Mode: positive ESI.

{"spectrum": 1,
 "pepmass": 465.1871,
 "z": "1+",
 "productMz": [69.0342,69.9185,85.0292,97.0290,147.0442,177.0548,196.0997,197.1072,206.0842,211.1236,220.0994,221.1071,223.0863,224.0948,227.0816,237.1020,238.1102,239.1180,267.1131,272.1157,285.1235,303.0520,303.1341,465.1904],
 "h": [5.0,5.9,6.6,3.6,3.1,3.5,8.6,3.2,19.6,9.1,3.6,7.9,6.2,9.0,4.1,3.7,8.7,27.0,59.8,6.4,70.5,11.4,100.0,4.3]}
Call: Likely formula C22H28N2O9 ([M+H]+, ion C22H29N2O9+). CE 27.5.
Fragment ions: 69.0342: C4H5O+ | 85.0292: C4H5O2+ | 206.0842: C14H10N2+• | 211.1236: C14H15N2+ | 221.1071: C15H13N2+ | 223.0863: C14H11N2O+ | 227.0816: C13H11N2O2+ | 239.1180: C15H15N2O+ | 267.1131: C16H15N2O2+ | 285.1235: C16H17N2O3+ | 303.1341: C16H19N2O4+ | 465.1904: C22H29N2O9+ precursor

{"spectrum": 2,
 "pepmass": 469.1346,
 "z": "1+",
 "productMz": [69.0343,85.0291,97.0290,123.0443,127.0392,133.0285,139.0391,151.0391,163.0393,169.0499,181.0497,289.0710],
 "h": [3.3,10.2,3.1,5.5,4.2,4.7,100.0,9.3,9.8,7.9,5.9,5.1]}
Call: Level 3: related to the [M+H]+ ion of Catechin 3-O-glucose, OCC1OC(OC2Cc3c(O)cc(O)cc3OC2c2ccc(O)c(O)c2)C(O)C(O)C1O, with +O (+15.9949 Da). That gives C21H24O12 ([M+H]+). Most simply an extra oxygen (hydroxylated or oxidized form), position undetermined. The link is tentative. CE 27.5.
Fragment ions: 85.0291: C4H5O2+ | 97.0290: C5H5O2+ | 123.0443: C7H7O2+ | 127.0392: C6H7O3+ | 139.0391: C7H7O3+ | 151.0391: C8H7O3+ | 163.0393: C9H7O3+ | 169.0499: C8H9O4+ | 181.0497: C9H9O4+ | 289.0710: C15H13O6+

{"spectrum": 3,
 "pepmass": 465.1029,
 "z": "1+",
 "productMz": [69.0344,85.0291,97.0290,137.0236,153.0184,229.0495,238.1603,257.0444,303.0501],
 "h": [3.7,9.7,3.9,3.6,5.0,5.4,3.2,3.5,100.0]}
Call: [M+H]+ of Hyperoside (C21H20O12); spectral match. O=c1c(OC2OC(CO)C(O)C(O)C2O)c(-c2ccc(O)c(O)c2)oc2cc(O)cc(O)c12 Ambiguous: Isoquercitroside (O=c1c(OC2OC(C(O)CO)C(O)C2O)c(-c2ccc(O)c(O)c2)oc2cc(O)cc(O)c12) fits too. Class: Phenylpropanoids and polyketides / Flavonoids. CE 27.5.
Fragment ions: 69.0344: C4H5O+ | 85.0291: C4H5O2+ | 97.0290: C5H5O2+ | 137.0236: C7H5O3+ | 153.0184: C7H5O4+ | 229.0495: C13H9O4+ | 257.0444: C14H9O5+ | 303.0501: C15H11O7+

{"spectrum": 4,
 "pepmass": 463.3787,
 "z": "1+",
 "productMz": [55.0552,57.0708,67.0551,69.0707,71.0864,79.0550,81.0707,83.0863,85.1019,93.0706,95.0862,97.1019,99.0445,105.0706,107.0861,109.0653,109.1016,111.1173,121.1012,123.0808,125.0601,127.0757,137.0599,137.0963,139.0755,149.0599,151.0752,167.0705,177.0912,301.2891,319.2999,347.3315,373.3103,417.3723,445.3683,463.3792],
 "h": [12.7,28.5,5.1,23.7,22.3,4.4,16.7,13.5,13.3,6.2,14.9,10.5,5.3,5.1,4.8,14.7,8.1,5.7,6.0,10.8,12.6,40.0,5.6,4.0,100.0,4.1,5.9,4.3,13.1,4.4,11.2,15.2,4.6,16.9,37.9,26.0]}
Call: Ion formula C29H51O4+; adduct and structure open. CE 27.5.
Candidates for C29H50O4 [M+H]+, with the chance of each: CC1=C(C)C(=O)C2(CCC(C)(O)CCCC(C)CCCC(C)CCCC(C)C)OC2(C)C1=O, p=0.13 | Alpha-Tocospiro A, CC(=O)C1(O)C(C)=C(C)C(=O)C12CCC(C)(CCCC(C)CCCC(C)CCCC(C)C)O2, p=0.13 | CC1=C(CCC(C)(O)CCCC(C)CCCC(C)CCCC(C)C)C(=O)C2(C)OC2(C)C1=O, p=0.10 | CC1=C2CCC(C)(CCCC(C)CCCC(C)CCCC(C)C)OC23OC3(C)C(C)(O)C1=O, p=0.08 | CC1=C(C)C(=O)C2(C)OC(C)(CCCC(C)CCCC(C)CCCC(C)C)CCC2(O)C1=O, p=0.07 | something else, p=0.49
Fragment ions: 55.0552: C4H7+ | 57.0708: C4H9+ | 67.0551: C5H7+ | 69.0707: C5H9+ | 71.0864: C5H11+ | 79.0550: C6H7+ | 81.0707: C6H9+ | 83.0863: C6H11+ | 85.1019: C6H13+ | 93.0706: C7H9+ | 95.0862: C7H11+ | 97.1019: C7H13+ | 99.0445: C5H7O2+ | 105.0706: C8H9+ | 107.0861: C8H11+ | 109.0653: C7H9O+ | 109.1016: C8H13+ | 111.1173: C8H15+ | 121.1012: C9H13+ | 123.0808: C8H11O+ | 125.0601: C7H9O2+ | 127.0757: C7H11O2+ | 137.0599: C8H9O2+ | 137.0963: C9H13O+ | 139.0755: C8H11O2+ | 149.0599: C9H9O2+ | 151.0752: C9H11O2+ | 167.0705: C9H11O3+ | 177.0912: C11H13O2+ | 301.2891: C22H37+ | 319.2999: C22H39O+ | 347.3315: C24H43O+ | 373.3103: C25H41O2+ (C4H10O2 lost) | 417.3723: C28H49O2+ (CH2O2 lost) | 445.3683: C29H49O3+ (H2O lost) | 463.3792: C29H51O4+ precursor

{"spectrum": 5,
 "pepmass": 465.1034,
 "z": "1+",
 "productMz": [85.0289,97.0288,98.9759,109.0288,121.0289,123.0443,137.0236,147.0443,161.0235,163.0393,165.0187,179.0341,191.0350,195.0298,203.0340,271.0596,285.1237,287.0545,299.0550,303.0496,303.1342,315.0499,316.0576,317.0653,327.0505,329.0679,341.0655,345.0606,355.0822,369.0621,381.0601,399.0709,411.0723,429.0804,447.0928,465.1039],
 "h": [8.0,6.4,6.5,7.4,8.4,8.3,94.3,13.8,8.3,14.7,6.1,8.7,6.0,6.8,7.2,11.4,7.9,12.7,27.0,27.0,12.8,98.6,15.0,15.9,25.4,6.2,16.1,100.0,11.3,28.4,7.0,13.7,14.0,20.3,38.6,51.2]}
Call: Level 3: related to the [M+H-H2O]+ ion of a known compound, O=C1c2c(O)cc(O)cc2OC(c2ccc(O)c(OC3OC(CO)C(O)C(O)C3O)c2)C1O, with +O (+15.9949 Da). Ion formula C21H21O12+. The scaffold is a hypothesis. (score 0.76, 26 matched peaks). CE 27.5.
Fragment ions: 109.0288: C6H5O2+ | 137.0236: C7H5O3+ | 161.0235: C9H5O3+ | 165.0187: C8H5O4+ | 195.0298: C9H7O5+ | 271.0596: C15H11O5+ | 299.0550: C16H11O6+ | 303.0496: C15H11O7+ | 315.0499: C16H11O7+ | 316.0576: C16H12O7+• | 327.0505: C17H11O7+ | 341.0655: C18H13O7+ | 345.0606: C17H13O8+ | 355.0822: C19H15O7+ | 369.0621: C19H13O8+ (C2H8O4 lost) | 381.0601: C20H13O8+ (CH8O4 lost) | 399.0709: C20H15O9+ (CH6O3 lost) | 411.0723: C21H15O9+ (3 H2O lost) | 447.0928: C21H19O11+ (H2O lost) | 465.1039: C21H21O12+ precursor

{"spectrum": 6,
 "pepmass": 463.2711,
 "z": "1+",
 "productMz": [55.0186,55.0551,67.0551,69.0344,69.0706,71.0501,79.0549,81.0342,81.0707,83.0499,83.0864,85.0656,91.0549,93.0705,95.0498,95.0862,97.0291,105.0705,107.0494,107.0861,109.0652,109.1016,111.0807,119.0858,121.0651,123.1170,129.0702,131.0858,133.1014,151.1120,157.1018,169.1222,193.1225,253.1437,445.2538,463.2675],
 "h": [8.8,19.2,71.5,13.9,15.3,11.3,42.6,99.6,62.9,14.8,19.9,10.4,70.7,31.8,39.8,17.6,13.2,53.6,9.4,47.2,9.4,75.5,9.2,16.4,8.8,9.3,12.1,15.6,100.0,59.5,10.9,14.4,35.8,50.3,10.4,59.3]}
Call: Ion formula C26H39O7+; adduct and structure open. CE 27.5.
Fragment ions: 55.0186: C3H3O+ | 55.0551: C4H7+ | 67.0551: C5H7+ | 69.0344: C4H5O+ | 69.0706: C5H9+ | 71.0501: C4H7O+ | 79.0549: C6H7+ | 81.0342: C5H5O+ | 81.0707: C6H9+ | 83.0499: C5H7O+ | 83.0864: C6H11+ | 85.0656: C5H9O+ | 91.0549: C7H7+ | 93.0705: C7H9+ | 95.0498: C6H7O+ | 95.0862: C7H11+ | 97.0291: C5H5O2+ | 105.0705: C8H9+ | 107.0494: C7H7O+ | 107.0861: C8H11+ | 109.0652: C7H9O+ | 109.1016: C8H13+ | 111.0807: C7H11O+ | 119.0858: C9H11+ | 121.0651: C8H9O+ | 123.1170: C9H15+ | 129.0702: C10H9+ | 131.0858: C10H11+ | 133.1014: C10H13+ | 151.1120: C10H15O+ | 157.1018: C12H13+ | 169.1222: C10H17O2+ | 193.1225: C12H17O2+ | 253.1437: C14H21O4+ | 463.2675: C26H39O7+ precursor

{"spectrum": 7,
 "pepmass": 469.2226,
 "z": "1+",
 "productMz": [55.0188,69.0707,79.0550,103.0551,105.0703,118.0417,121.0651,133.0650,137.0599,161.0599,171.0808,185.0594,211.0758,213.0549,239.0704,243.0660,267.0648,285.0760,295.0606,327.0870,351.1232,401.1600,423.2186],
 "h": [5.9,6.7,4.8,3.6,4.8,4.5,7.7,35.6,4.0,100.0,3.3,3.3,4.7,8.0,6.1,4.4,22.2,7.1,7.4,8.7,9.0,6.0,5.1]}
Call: Ion formula C27H33O7+; adduct and structure open. CE 27.5.
Fragment ions: 55.0188: C3H3O+ | 69.0707: C5H9+ | 79.0550: C6H7+ | 105.0703: C8H9+ | 121.0651: C8H9O+ | 133.0650: C9H9O+ | 137.0599: C8H9O2+ | 161.0599: C10H9O2+ | 211.0758: C14H11O2+ | 213.0549: C13H9O3+ | 239.0704: C15H11O3+ | 243.0660: C14H11O4+ | 267.0648: C16H11O4+ | 285.0760: C16H13O5+ | 295.0606: C17H11O5+ | 327.0870: C18H15O6+ | 351.1232: C21H19O5+ | 401.1600: C22H25O7+ (C5H8 lost)

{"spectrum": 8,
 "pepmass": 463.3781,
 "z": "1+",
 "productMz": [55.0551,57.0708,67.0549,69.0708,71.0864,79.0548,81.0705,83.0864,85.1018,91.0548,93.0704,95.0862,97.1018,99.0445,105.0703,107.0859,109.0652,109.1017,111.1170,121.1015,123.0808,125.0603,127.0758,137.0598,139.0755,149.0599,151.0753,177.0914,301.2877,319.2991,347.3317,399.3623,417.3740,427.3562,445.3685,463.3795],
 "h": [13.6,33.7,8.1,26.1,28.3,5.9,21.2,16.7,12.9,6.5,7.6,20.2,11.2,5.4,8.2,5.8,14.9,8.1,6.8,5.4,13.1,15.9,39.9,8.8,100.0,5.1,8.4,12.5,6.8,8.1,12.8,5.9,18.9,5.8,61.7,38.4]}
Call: Ion formula C29H51O4+; adduct and structure open. CE 27.5.
Fragment ions: 55.0551: C4H7+ | 57.0708: C4H9+ | 67.0549: C5H7+ | 69.0708: C5H9+ | 71.0864: C5H11+ | 79.0548: C6H7+ | 81.0705: C6H9+ | 83.0864: C6H11+ | 85.1018: C6H13+ | 91.0548: C7H7+ | 93.0704: C7H9+ | 95.0862: C7H11+ | 97.1018: C7H13+ | 99.0445: C5H7O2+ | 105.0703: C8H9+ | 107.0859: C8H11+ | 109.0652: C7H9O+ | 109.1017: C8H13+ | 111.1170: C8H15+ | 121.1015: C9H13+ | 123.0808: C8H11O+ | 125.0603: C7H9O2+ | 127.0758: C7H11O2+ | 137.0598: C8H9O2+ | 139.0755: C8H11O2+ | 149.0599: C9H9O2+ | 151.0753: C9H11O2+ | 177.0914: C11H13O2+ | 319.2991: C22H39O+ | 347.3317: C24H43O+ | 399.3623: C28H47O+ (CH2O2 + H2O lost) | 417.3740: C28H49O2+ (CH2O2 lost) | 445.3685: C29H49O3+ (H2O lost) | 463.3795: C29H51O4+ precursor

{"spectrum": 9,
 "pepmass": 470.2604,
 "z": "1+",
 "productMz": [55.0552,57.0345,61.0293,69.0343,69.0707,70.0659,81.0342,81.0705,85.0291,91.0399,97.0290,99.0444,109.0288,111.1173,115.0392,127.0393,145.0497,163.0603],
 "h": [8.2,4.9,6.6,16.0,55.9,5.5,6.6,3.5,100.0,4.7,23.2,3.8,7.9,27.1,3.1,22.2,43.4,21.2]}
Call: Likely formula C20H36O11 ([M+NH4]+, ion C20H40NO11+). Class: Fatty Acyls. CE 27.5.
Fragment ions: 55.0552: C4H7+ | 57.0345: C3H5O+ | 61.0293: C2H5O2+ | 69.0343: C4H5O+ | 69.0707: C5H9+ | 81.0342: C5H5O+ | 85.0291: C4H5O2+ | 91.0399: C3H7O3+ | 97.0290: C5H5O2+ | 109.0288: C6H5O2+ | 111.1173: C8H15+ | 127.0393: C6H7O3+ | 145.0497: C6H9O4+ | 163.0603: C6H11O5+

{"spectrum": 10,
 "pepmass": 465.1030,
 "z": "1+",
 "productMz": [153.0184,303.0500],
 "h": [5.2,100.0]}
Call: Ion formula C21H21O12+; adduct and structure open. Class: Flavonoids. CE 27.5.
Fragment ions: 153.0184: C7H5O4+ | 303.0500: C15H11O7+

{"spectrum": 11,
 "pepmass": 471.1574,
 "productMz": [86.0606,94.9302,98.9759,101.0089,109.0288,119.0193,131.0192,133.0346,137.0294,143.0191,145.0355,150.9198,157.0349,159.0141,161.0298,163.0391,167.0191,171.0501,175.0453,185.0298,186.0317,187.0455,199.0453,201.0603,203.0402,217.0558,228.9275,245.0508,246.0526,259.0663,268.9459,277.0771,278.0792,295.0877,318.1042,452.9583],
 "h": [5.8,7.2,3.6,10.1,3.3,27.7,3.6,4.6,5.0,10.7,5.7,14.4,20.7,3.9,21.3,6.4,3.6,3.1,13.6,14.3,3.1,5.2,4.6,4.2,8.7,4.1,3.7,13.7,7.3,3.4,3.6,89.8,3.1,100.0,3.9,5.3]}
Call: No annotation. CE 27.5.

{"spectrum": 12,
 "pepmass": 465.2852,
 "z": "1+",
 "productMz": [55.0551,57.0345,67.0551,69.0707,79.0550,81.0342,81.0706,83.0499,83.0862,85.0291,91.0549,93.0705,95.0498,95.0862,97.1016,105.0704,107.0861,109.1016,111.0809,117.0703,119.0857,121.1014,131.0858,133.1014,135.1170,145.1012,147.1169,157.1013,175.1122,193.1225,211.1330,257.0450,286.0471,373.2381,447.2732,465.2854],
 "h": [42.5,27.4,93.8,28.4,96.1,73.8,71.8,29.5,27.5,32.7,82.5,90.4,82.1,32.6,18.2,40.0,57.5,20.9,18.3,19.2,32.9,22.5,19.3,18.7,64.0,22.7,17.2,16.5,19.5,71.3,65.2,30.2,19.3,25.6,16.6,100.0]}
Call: Ion formula C26H41O7+; adduct and structure open. CE 27.5.
Fragment ions: 55.0551: C4H7+ | 57.0345: C3H5O+ | 67.0551: C5H7+ | 69.0707: C5H9+ | 79.0550: C6H7+ | 81.0342: C5H5O+ | 81.0706: C6H9+ | 83.0499: C5H7O+ | 83.0862: C6H11+ | 85.0291: C4H5O2+ | 91.0549: C7H7+ | 93.0705: C7H9+ | 95.0498: C6H7O+ | 95.0862: C7H11+ | 97.1016: C7H13+ | 105.0704: C8H9+ | 107.0861: C8H11+ | 109.1016: C8H13+ | 111.0809: C7H11O+ | 117.0703: C9H9+ | 119.0857: C9H11+ | 121.1014: C9H13+ | 131.0858: C10H11+ | 133.1014: C10H13+ | 135.1170: C10H15+ | 145.1012: C11H13+ | 147.1169: C11H15+ | 157.1013: C12H13+ | 175.1122: C12H15O+ | 193.1225: C12H17O2+ | 211.1330: C12H19O3+ | 373.2381: C23H33O4+ (C3H8O3 lost) | 465.2854: C26H41O7+ precursor

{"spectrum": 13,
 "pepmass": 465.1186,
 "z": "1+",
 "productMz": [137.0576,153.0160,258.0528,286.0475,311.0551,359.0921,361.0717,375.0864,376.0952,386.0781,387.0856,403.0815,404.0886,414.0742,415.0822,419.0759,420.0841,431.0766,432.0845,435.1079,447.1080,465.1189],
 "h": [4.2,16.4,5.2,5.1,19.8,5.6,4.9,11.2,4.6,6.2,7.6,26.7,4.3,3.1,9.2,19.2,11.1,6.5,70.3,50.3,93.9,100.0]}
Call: Likely formula C25H20O9 ([M+H]+, ion C25H21O9+). Class: 2-arylbenzofuran flavonoids. CE 27.5.
Candidates for C25H20O9 [M+H]+, with the chance of each: COc1cc(C2Oc3c(O)cc(-c4cc(=O)c5c(O)cc(O)cc5o4)cc3C2CO)ccc1O, p=0.43 | something else, p=0.57
Fragment ions: 311.0551: C17H11O6+ | 359.0921: C22H15O5+ | 361.0717: C21H13O6+ | 375.0864: C22H15O6+ (C3H6O3 lost) | 403.0815: C23H15O7+ (C2H6O2 lost) | 415.0822: C24H15O7+ (CH6O2 lost) | 419.0759: C23H15O8+ (C2H6O lost) | 420.0841: C23H16O8+• | 431.0766: C24H15O8+ (CH6O lost) | 432.0845: C24H16O8+• | 435.1079: C24H19O8+ (CH2O lost) | 447.1080: C25H19O8+ (H2O lost) | 465.1189: C25H21O9+ precursor

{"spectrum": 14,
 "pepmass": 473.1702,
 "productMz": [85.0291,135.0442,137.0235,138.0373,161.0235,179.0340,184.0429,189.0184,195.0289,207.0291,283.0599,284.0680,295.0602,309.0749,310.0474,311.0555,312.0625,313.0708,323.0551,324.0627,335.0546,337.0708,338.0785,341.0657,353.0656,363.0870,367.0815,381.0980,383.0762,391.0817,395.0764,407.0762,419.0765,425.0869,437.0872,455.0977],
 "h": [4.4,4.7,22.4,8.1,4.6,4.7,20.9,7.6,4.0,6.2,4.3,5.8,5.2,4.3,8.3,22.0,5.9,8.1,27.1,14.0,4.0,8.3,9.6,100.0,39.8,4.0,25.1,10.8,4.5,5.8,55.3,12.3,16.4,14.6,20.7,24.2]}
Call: Unassigned. CE 27.5.

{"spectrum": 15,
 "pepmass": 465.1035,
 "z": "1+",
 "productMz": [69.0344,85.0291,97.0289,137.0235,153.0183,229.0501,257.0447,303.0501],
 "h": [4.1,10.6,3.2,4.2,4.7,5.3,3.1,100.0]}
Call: Neutral formula C21H20O12 ([M+H]+); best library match Hyperoside, SMILES O=c1c(OC2OC(CO)C(O)C(O)C2O)c(-c2ccc(O)c(O)c2)oc2cc(O)cc(O)c12. Ambiguous: Isoquercitroside (O=c1c(OC2OC(C(O)CO)C(O)C2O)c(-c2ccc(O)c(O)c2)oc2cc(O)cc(O)c12) fits too. Class: Flavonoids. CE 27.5.
Fragment ions: 69.0344: C4H5O+ | 85.0291: C4H5O2+ | 97.0289: C5H5O2+ | 137.0235: C7H5O3+ | 153.0183: C7H5O4+ | 229.0501: C13H9O4+ | 257.0447: C14H9O5+ | 303.0501: C15H11O7+

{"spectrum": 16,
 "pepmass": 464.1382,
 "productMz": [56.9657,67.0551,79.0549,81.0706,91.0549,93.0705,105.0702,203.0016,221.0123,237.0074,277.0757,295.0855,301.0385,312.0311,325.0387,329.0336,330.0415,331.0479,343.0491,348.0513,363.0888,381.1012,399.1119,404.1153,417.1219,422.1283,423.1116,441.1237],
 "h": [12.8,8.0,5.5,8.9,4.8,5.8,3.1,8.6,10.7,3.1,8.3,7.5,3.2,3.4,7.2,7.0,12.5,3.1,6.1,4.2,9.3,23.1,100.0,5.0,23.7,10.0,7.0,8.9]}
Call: Unassigned. CE 27.5.

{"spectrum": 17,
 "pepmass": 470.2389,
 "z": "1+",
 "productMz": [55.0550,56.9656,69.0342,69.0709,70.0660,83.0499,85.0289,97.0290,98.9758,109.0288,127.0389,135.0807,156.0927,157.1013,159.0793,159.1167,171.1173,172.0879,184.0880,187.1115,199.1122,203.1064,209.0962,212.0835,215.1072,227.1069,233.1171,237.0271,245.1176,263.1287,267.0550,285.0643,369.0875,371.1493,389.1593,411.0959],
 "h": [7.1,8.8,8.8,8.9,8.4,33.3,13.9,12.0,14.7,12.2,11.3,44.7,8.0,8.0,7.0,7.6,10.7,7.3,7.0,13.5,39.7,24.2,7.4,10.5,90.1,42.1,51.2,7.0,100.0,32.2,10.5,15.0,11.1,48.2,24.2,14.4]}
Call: Likely formula C23H32O9 ([M+NH4]+, ion C23H36NO9+). Class: Prenol lipids. CE 27.5.
Fragment ions: 55.0550: C4H7+ | 69.0342: C4H5O+ | 69.0709: C5H9+ | 83.0499: C5H7O+ | 85.0289: C4H5O2+ | 97.0290: C5H5O2+ | 109.0288: C6H5O2+ | 127.0389: C6H7O3+ | 135.0807: C9H11O+ | 157.1013: C12H13+ | 159.1167: C12H15+ | 171.1173: C13H15+ | 187.1115: C13H15O+ | 199.1122: C14H15O+ | 203.1064: C13H15O2+ | 209.0962: C15H13O+ | 212.0835: C14H12O2+• | 215.1072: C14H15O2+ | 227.1069: C15H15O2+ | 233.1171: C14H17O3+ | 245.1176: C15H17O3+ | 263.1287: C15H19O4+ | 371.1493: C21H23O6+ (C2H13NO3 lost) | 389.1593: C21H25O7+ (C2H11NO2 lost)

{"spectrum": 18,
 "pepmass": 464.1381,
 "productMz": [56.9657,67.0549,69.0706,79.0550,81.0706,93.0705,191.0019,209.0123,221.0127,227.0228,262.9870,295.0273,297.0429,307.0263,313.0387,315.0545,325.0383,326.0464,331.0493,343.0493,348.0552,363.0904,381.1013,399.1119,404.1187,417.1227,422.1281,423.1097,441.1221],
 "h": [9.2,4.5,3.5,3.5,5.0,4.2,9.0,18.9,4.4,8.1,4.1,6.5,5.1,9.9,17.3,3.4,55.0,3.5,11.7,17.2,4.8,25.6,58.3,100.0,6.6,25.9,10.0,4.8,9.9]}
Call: Not annotated. CE 27.5.

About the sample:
Species named by the depositors: Rhynchosia volubilis
Acquired on: Q Exactive
Dataset: Reference metabolome of Rhynchosia volubilis, several tissues, redundant spectra removed
